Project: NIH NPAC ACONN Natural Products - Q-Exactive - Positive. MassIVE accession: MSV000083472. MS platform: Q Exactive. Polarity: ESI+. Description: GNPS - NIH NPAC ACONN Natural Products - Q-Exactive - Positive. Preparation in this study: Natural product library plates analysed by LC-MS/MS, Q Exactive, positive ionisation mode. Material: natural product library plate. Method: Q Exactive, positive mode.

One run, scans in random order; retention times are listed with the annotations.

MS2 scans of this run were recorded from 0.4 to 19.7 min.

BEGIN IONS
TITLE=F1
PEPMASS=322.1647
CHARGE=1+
94.065 100 C6H8N+
132.081 10 C9H10N+ (C8H14O5 lost)
160.076 65 C10H10NO+ (C7H14O4 lost)
178.086 27 C10H12NO2+ (C7H12O3 lost)
262.144 6 C15H20NO3+ (C2H4O2 lost)
322.165 4 C17H24NO5+ (precursor)
END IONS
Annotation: The ion is C17H24NO5+. Observed at 14.5 min.

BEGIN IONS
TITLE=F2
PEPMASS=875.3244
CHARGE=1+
55.055 24 C4H7+
83.049 78 C5H7O+
215.070 6 C13H11O3+
227.070 26 C14H11O3+
327.122 10 C19H19O5+
349.104 8 C19H18NaO5+
449.157 100 C24H26NaO7+
END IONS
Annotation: The ion is C48H52NaO14+. Observed at 13.8 min.

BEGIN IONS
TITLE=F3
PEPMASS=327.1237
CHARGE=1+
55.055 43 C4H7+
69.070 6 C5H9+
83.049 100 C5H7O+
203.034 4 C11H7O4+ (C8H12O lost)
227.070 35 C14H11O3+ (C5H8O2 lost)
239.070 31 C15H11O3+ (C4H8O2 lost)
253.086 7 C16H13O3+ (C3H6O2 lost)
259.097 9 C15H15O4+ (C4H4O lost)
271.097 32 C16H15O4+ (C3H4O lost)
285.112 23 C17H17O4+ (C2H2O lost)
297.112 10 C18H17O4+ (CH2O lost)
END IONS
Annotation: The ion is C19H19O5+. Observed at 13.8 min.

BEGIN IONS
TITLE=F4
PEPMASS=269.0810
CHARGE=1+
83.013 6 C4H3O2+ (C12H10O2 lost)
147.044 6 C9H7O2+ (C7H6O2 lost)
159.044 8 C10H7O2+ (C6H6O2 lost)
161.060 7 C10H9O2+ (C6H4O2 lost)
195.080 9 C14H11O+ (C2H2O3 lost)
199.075 7 C13H11O2+ (C3H2O2 lost)
213.092 10 C14H13O2+ (C2O2 lost)
223.075 6 C15H11O2+ (CH2O2 lost)
226.063 10 C14H10O3+•
228.814 6
241.086 18 C15H13O3+ (CO lost)
251.069 6 C16H11O3+ (H2O lost)
252.075 8
269.081 100 C16H13O4+ (precursor)
END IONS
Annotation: The ion is C16H13O4+. Observed at 13.2 min.
Candidates for C16H12O4 [M+H]+, with the chance of each: O=C1C=C2CCC3=CC(=O)C(=CC3=O)CCC1=CC2=O: 0.07; 5,11-dihydrochromeno[4,3-c]chromene-2,8-diol, Oc1ccc2c(c1)OCC1=C2COc2cc(O)ccc21: 0.07; 6,7-dihydro-[1]benzofuro[3,2-d][1]benzoxepine-3,9-diol, Oc1ccc2c(c1)OCCc1c-2oc2ccc(O)cc12: 0.07; 5,7-dihydroxy-2-(4-hydroxyphenyl)-3-methylinden-1-one, CC1=C(c2ccc(O)cc2)C(=O)c2c(O)cc(O)cc21: 0.06; none of these: 0.73

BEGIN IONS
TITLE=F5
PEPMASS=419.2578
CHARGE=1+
95.049 13 C6H7O+
119.085 12 C9H11+
133.101 12 C10H13+
207.117 8 C16H15+
222.141 9
237.164 18 C18H21+ (C10H14O3 lost)
263.179 12 C20H23+ (C8H12O3 lost)
265.195 9 C20H25+ (C8H10O3 lost)
277.196 9
289.158 30 C21H21O+ (C7H14O2 lost)
331.206 17 C24H27O+ (C4H8O2 lost)
344.213 10
359.237 100 C26H31O+ (C2H4O2 lost)
419.260 42 C28H35O3+ (precursor)
END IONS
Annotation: The ion is C28H35O3+. Observed at 13.8 min.

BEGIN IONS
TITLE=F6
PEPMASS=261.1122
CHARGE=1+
57.070 100 C4H9+
85.065 61 C5H9O+ (C10H8O3 lost)
103.054 5 C8H7+ (C7H10O4 lost)
121.065 8 C8H9O+ (C7H8O3 lost)
131.049 13 C9H7O+ (C6H10O3 lost)
149.060 19 C9H9O2+ (C6H8O2 lost)
159.044 19 C10H7O2+ (C5H10O2 lost)
177.055 24 C10H9O3+ (C5H8O lost)
261.110 13 C15H17O4+ (precursor)
END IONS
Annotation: The ion is C15H17O4+. Observed at 14.6 min.

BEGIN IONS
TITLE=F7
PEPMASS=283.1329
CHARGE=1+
55.055 8 C4H7+
69.070 9 C5H9+
83.086 32 C6H11+
97.101 6 C7H13+ (C11H6O3 lost)
109.101 5 C8H13+ (C10H6O3 lost)
175.039 44 C10H7O3+ (C8H12 lost)
189.054 19 C11H9O3+ (C7H10 lost)
201.054 30 C12H9O3+ (C6H10 lost)
213.055 100 C13H9O3+ (C5H10 lost)
215.071 53 C13H11O3+ (C5H8 lost)
227.071 25 C14H11O3+ (C4H8 lost)
241.086 13 C15H13O3+ (C3H6 lost)
283.133 62 C18H19O3+ (precursor)
END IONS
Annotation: The ion is C18H19O3+. Observed at 13.8 min.

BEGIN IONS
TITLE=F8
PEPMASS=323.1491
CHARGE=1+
57.070 21 C4H9+
79.054 6 C6H7+
85.065 12 C5H9O+
105.070 100 C8H9+
133.065 55 C9H9O+ (C8H14O5 lost)
151.075 5 C9H11O2+ (C8H12O4 lost)
161.060 38 C10H9O2+ (C7H14O4 lost)
END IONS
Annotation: The ion is C17H23O6+. Observed at 14.4 min.

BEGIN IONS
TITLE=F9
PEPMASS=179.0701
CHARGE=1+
67.055 6 C5H7+ (C5H4O3 lost)
79.054 15 C6H7+ (C4H4O3 lost)
81.070 13 C6H9+ (C4H2O3 lost)
91.054 7 C7H7+ (C3H4O3 lost)
95.049 9 C6H7O+ (C4H4O2 lost)
95.086 18 C7H11+ (C3O3 lost)
103.054 9 C8H7+ (C2H4O3 lost)
105.070 100 C8H9+ (C2H2O3 lost)
109.065 9 C7H9O+ (C3H2O2 lost)
123.080 15 C8H11O+ (C2O2 lost)
133.065 42 C9H9O+ (CH2O2 lost)
151.075 17 C9H11O2+ (CO lost)
161.059 21 C10H9O2+ (H2O lost)
179.070 25 C10H11O3+ (precursor)
END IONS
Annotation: The ion is C10H11O3+. Observed at 14.5 min.

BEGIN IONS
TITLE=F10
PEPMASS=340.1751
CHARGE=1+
57.070 8 C4H9+
85.065 4 C5H9O+
94.065 100 C6H8N+
105.070 11 C8H9+
132.081 9 C9H10N+
133.065 9 C9H9O+
160.076 51 C10H10NO+ (C7H16O5 lost)
161.060 16 C10H9O2+ (C7H17NO4 lost)
178.086 30 C10H12NO2+ (C7H14O4 lost)
262.144 10 C15H20NO3+ (C2H6O3 lost)
322.164 10 C17H24NO5+ (H2O lost)
END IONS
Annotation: The ion is C17H26NO6+. Observed at 14.5 min.

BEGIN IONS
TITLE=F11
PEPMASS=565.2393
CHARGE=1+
57.070 7 C4H9+
85.065 9 C5H9O+
105.070 63 C8H9+
133.065 62 C9H9O+
151.075 6 C9H11O2+
161.060 100 C10H9O2+
463.172 22 C22H32KO8+ (C5H10O2 lost)
END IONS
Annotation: Best ion formula, uncertain: C27H42KO10+. This ion alone may not settle the call. Observed at 14.5 min.

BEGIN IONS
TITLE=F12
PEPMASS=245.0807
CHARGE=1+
57.070 7
85.065 5
161.059 6 C10H9O2+ (C4H4O2 lost)
175.039 90 C10H7O3+ (C4H6O lost)
217.086 12 C13H13O3+ (CO lost)
227.069 13
245.081 100 C14H13O4+ (precursor)
END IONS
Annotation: The ion is C14H13O4+. Observed at 14.4 min.

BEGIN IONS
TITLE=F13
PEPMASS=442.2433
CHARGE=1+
57.070 11 C4H9+ (*CC(C)C)
85.065 13 C5H9O+ (*C(=O)CC(C)C)
94.065 6 C6H8N+
105.070 43 C8H9+
133.065 50 C9H9O+
151.076 5 C9H11O2+
160.076 6
161.060 100 C10H9O2+
323.148 8
END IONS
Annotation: Putatively Didrovaltrate (C22H32O8, [M+NH4]+): CC(=O)OC1CC2C(COC(=O)CC(C)C)=COC(OC(=O)CC(C)C)C2C12CO2. Observed at 14.5 min.

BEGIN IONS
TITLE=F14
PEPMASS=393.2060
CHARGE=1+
69.070 32
135.044 27 C8H7O2+
137.060 6 C8H9O2+
161.060 48 C10H9O2+
175.075 8 C11H11O2+
189.091 8 C12H13O2+
191.107 62 C12H15O2+
213.091 10 C14H13O2+ (C11H16O2 lost)
268.073 43 C16H12O4+•
269.081 69 C16H13O4+ (C9H16 lost)
281.081 53 C17H13O4+ (C8H16 lost)
324.136 25 C20H20O4+•
337.143 100 C21H21O4+ (C4H8 lost)
393.206 10 C25H29O4+ (precursor)
END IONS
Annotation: Tentative: 2,4-bis(3-methylbut-2-enyl)-6a,11a-dihydro-6H-[1]benzofuro[3,2-c]chromene-3,9-diol (C25H28O4, [M+H]+), c12ccc(O)cc1OC1c3cc(CC=C(C)C)c(O)c(CC=C(C)C)c3OCC21, or a close isomer. Observed at 13.2 min.

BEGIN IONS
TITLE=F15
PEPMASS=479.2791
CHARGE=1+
62.899 7
64.987 6 HO4+
95.049 10 C6H7O+
119.086 8 C9H11+
121.101 9 C9H13+
133.101 8 C10H13+
185.133 7 C14H17+
265.195 11 C20H25+
359.237 100 C26H31O+ (C4H8O4 lost)
377.247 7 C26H33O2+ (C4H6O3 lost)
479.278 22 C30H39O5+ (precursor)
END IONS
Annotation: The ion is C30H39O5+. Observed at 13.9 min.
Candidates for C30H38O5 [M+H]+, with the chance of each: CC(=O)OCC1=CC2C(c3ccccc3)C(C)CC2(OC(C)=O)C(=O)C(C)=CC2C(CC1)C2(C)C: 0.07; CC(=O)OC1C=CC2(C)C(CC(OC(C)=O)C3(C)C4=CCC(c5ccoc5)C4(C)C=CC23)C1(C)C (in silico): 0.05; none of these: 0.88

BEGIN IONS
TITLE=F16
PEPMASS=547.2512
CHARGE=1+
57.070 35 C4H9+
85.065 42 C5H9O+
131.049 9 C9H7O+
149.060 16 C9H9O2+
159.044 20 C10H7O2+
177.055 77 C10H9O3+
205.049 5 C11H9O4+
261.112 21 C15H17O4+
343.115 5 C17H20NaO6+
363.180 51 C20H27O6+ (C7H13NaO4 lost)
385.162 100 C20H26NaO6+ (C7H14O4 lost)
END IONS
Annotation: Ion C27H40NaO10+, likely [M+Na]+ of C27H40O10; structure open. Class: Carboxylic acids and derivatives. Observed at 14.6 min.
Candidates for C27H40O10 [M+Na]+, with the chance of each: Valtrate Hydrine B4, CC(=O)OCC1=COC(OC(=O)CC(C)C)C2C1=CC(OC(=O)CC(C)C)C2(O)COC(=O)CC(C)C: 0.48; CC(=O)OCC1(O)C(OC(=O)CC(C)C)C=C2C(COC(=O)CC(C)C)=COC(OC(=O)CC(C)C)C21: 0.04; CC(=O)OC1C=C2C(COC(=O)CC(C)C)=COC(OC(=O)CC(C)C)C2C1(O)COC(=O)CC(C)C: 0.04; CC(=O)OC1(COC(=O)CC(C)C)C(=O)CC2C(COC(=O)CC(C)C)=COC(OC(=O)CC(C)C)C21 (in silico): 0.04; none of these: 0.40

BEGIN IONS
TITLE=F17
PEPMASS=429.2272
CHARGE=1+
196.880 5
271.096 6 C16H15O4+ (C9H18O2 lost)
299.130 22
299.162 7
313.143 18 C19H21O4+ (C6H12O2 lost)
327.160 20 C20H23O4+ (C5H10O2 lost)
339.157 6
341.138 12 C20H21O5+ (C5H12O lost)
355.152 8
355.190 41 C22H27O4+ (C3H6O2 lost)
367.177 6
369.207 6 C23H29O4+ (C2H4O2 lost)
379.192 8
397.200 100 C24H29O5+ (CH4O lost)
END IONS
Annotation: Ion C25H33O6+, likely [M+H]+ of C25H32O6; structure open. Class: Coumarins and derivatives. Observed at 13.8 min.

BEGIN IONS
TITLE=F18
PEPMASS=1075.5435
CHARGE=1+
57.070 5 C4H9+
85.065 6 C5H9O+
105.070 22 C8H9+
133.065 35 C9H9O+
151.075 6 C9H11O2+
161.060 77 C10H9O2+
183.042 5 C10H8NaO2+
345.130 23 C17H22NaO6+
447.199 100 C22H32NaO8+
END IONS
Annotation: The ion is C54H84NaO20+. Class: Carboxylic acids and derivatives. Observed at 14.5 min.
Candidates for C27H42O10 [2M+Na]+, with the chance of each: CC(=O)OC1CC2C(COC(=O)CC(C)C)=COC(OC(=O)CC(C)C)C2C1(O)COC(=O)CC(C)C: 0.30; CC(=O)OCC1=COC(OC(=O)CC(C)C)C2C1CC(OC(=O)CC(C)C)C2(O)COC(=O)CC(C)C (in silico): 0.04; none of these: 0.66

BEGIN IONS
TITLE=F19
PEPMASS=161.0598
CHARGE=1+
79.054 13 C6H7+ (C4H2O2 lost)
103.054 9 C8H7+ (C2H2O2 lost)
105.070 100 C8H9+ (C2O2 lost)
115.054 4 C9H7+ (CH2O2 lost)
133.065 24 C9H9O+ (CO lost)
161.060 10 C10H9O2+ (precursor)
END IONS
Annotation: The ion is C10H9O2+. Observed at 14.4 min.

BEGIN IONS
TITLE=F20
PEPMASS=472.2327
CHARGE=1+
55.055 24 C4H7+
83.049 100 C5H7O+
227.070 43 C14H11O3+
327.123 63 C19H19O5+ (C7H15NO2 lost)
END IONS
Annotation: Ion C26H34NO7+, likely [M+NH4]+ of C26H30O7; structure open. Class: Coumarins and derivatives. Observed at 13.8 min.

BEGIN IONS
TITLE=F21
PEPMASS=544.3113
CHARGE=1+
57.070 9 C4H9+ (*CC(C)C)
85.065 12 C5H9O+ (*C(=O)CC(C)C)
105.070 42 C8H9+
123.908 4
133.065 47 C9H9O+
161.060 100 C10H9O2+
323.148 10 C17H23O6+
485.209 5
END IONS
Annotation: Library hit: CC(=O)OC1CC2C(COC(=O)CC(C)C)=COC(OC(=O)CC(C)C)C2C1(O)COC(=O)CC(C)C; C27H42O10; [M+NH4]+. Observed at 14.5 min.

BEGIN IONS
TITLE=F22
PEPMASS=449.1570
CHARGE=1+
55.055 32 C4H7+
83.049 100 C5H7O+
215.070 4 C13H11O3+
227.070 32 C14H11O3+
327.123 10 C19H19O5+ (C5H7NaO2 lost)
349.105 7 C19H18NaO5+ (C5H8O2 lost)
449.157 33 C24H26NaO7+ (precursor)
END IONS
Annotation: The ion is C24H26NaO7+. Class: Coumarins and derivatives. Observed at 13.8 min.

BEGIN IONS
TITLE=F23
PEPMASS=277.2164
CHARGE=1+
67.055 22 C5H7+
69.070 15 C5H9+
79.054 29 C6H7+ (C12H22O2 lost)
81.070 29 C6H9+ (C12H20O2 lost)
93.070 57 C7H9+ (C11H20O2 lost)
95.086 19 C7H11+ (C11H18O2 lost)
105.070 13 C8H9+ (C10H20O2 lost)
107.086 37 C8H11+ (C10H18O2 lost)
121.101 18 C9H13+ (C9H16O2 lost)
135.117 20 C10H15+ (C8H14O2 lost)
147.117 20 C11H15+ (C7H14O2 lost)
149.133 15 C11H17+ (C7H12O2 lost)
161.133 17 C12H17+ (C6H12O2 lost)
277.216 100 C18H29O2+ (precursor)
END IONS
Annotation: The ion is C18H29O2+. Observed at 13.1 min.

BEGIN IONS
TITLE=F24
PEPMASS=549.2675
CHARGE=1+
57.070 13 C4H9+
85.065 17 C5H9O+
105.070 72 C8H9+
133.065 84 C9H9O+
151.075 10 C9H11O2+
161.060 100 C10H9O2+
179.071 7 C10H11O3+
183.042 7 C10H8NaO2+
345.131 20 C17H22NaO6+
447.199 55 C22H32NaO8+ (C5H10O2 lost)
END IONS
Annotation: Ion C27H42NaO10+, likely [M+Na]+ of C27H42O10; structure open. Observed at 14.4 min.
Candidates for C27H42O10 [M+Na]+, with the chance of each: CC(=O)OC1CC2C(COC(=O)CC(C)C)=COC(OC(=O)CC(C)C)C2C1(O)COC(=O)CC(C)C: 0.30; CC(=O)OC1(COC(=O)CC(C)C)C(O)CC2C(COC(=O)CC(C)C)=COC(OC(=O)CC(C)C)C21 (in silico): 0.03; none of these: 0.67

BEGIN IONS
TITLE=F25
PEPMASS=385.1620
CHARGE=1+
54.988 3
57.070 7 C4H9+
85.065 10 C5H9O+
130.917 4
149.059 4 C9H9O2+
159.044 14 C10H7O2+
177.054 23 C10H9O3+
199.035 6
205.050 9 C11H9O4+ (C9H17NaO2 lost)
261.112 11 C15H17O4+ (C5H9NaO2 lost)
301.105 8 C15H18NaO5+ (C5H8O lost)
385.162 100 C20H26NaO6+ (precursor)
END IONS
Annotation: Ion C20H26NaO6+, likely [M+Na]+ of C20H26O6; structure open. Observed at 14.6 min.
Candidates for C20H26O6 [M+Na]+, with the chance of each: CC(C)CC(=O)OCC1(c2ccc(C=O)cc2OC(=O)CC(C)C)CO1: 0.46; none of these: 0.54

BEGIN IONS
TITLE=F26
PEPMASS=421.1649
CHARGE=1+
227.070 6 C14H11O3+ (C11H14O3 lost)
233.081 4 C13H13O4+ (C12H12O2 lost)
268.109 15 C17H16O3+•
297.112 85 C18H17O4+ (C7H8O2 lost)
297.146 4
375.157 4
403.154 5 C25H23O5+ (H2O lost)
421.164 100 C25H25O6+ (precursor)
END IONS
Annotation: The ion is C25H25O6+. Observed at 13.0 min.

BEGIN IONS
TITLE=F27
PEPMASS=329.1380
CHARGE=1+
57.070 25 C4H9+
85.065 18 C5H9O+
175.039 33 C10H7O3+ (C9H14O2 lost)
217.086 11 C13H13O3+ (C6H8O2 lost)
227.070 78 C14H11O3+ (C5H10O2 lost)
245.081 100 C14H13O4+ (C5H8O lost)
END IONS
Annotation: The ion is C19H21O5+. Observed at 14.4 min.

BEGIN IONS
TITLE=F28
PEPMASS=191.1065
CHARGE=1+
107.049 4 C7H7O+ (C5H8O lost)
135.044 77 C8H7O2+ (C4H8 lost)
149.060 21 C9H9O2+ (C3H6 lost)
150.027 11
173.096 9 C12H13O+ (H2O lost)
191.107 100 C12H15O2+ (precursor)
END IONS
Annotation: The ion is C12H15O2+. Observed at 13.2 min.
